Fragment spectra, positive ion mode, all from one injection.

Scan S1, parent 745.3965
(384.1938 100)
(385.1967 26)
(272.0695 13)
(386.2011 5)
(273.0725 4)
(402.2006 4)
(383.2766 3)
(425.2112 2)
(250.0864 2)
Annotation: Composition C48H54N2NaO4+; not identified further. Class: Benzene and substituted derivatives. Confidence 0.92. tR 9.5 min.

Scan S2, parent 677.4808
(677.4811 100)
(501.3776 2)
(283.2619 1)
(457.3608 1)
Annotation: Likely formula C34H70O11 ([M+Na]+, ion C34H70NaO11+). Class: Organooxygen compounds. Another ion of the same compound would help confirm this. Confidence 0.92. tR 9.3 min.
Assigned peaks: 283.2619 C18H35O2+; 501.3776 C26H54NaO7+; 677.4811 C34H70NaO11+ (precursor)

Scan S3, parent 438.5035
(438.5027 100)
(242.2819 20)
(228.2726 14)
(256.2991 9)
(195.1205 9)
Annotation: Composition C30H64N+; not identified further. Class: Organonitrogen compounds. Confidence 0.92. tR 10.5 min.
Assigned peaks: 242.2819 C16H36N+; 256.2991 C17H38N+; 438.5027 C30H64N+ (precursor)

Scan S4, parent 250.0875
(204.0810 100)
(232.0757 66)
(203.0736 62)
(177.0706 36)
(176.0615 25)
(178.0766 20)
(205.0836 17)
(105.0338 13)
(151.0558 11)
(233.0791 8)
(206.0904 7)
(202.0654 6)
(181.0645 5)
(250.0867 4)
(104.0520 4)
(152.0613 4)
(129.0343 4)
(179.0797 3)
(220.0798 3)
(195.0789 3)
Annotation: [M+H]+ of C16H11NO2. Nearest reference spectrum 2-Cyano-3,3-diphenylacrylic acid, N#CC(C(=O)O)=C(c1ccccc1)c1ccccc1; the fit is partial, so an isomer is as likely. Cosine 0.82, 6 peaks. tR 9.5 min.
Assigned peaks: 105.0338 C7H5O+; 177.0706 C14H9+ (C2H3NO2 lost); 204.0810 C15H10N+ (CH2O2 lost); 232.0757 C16H10NO+ (H2O lost); 250.0867 C16H12NO2+ (precursor)

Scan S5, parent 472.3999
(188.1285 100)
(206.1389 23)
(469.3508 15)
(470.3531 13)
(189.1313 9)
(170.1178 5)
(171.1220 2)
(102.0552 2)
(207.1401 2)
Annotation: Likely formula C27H53NO5 ([M+H]+, ion C27H54NO5+). Confidence 0.98. tR 10.8 min.
Possible structures for C27H53NO5 [M+H]+ (probability): CCCCCCCCCCCCCCCCCC(=O)OCCCNC(=O)C(O)C(C)(C)CO (in silico) 20%; not listed 80%
Assigned peaks: 170.1178 C9H16NO2+; 188.1285 C9H18NO3+; 206.1389 C9H20NO4+

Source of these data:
Source given for the study: Homo sapiens
Mass spectrometer: maXis
Material: child mattress dust
Health: no asthma
Dataset: Mattress Dust
MassIVE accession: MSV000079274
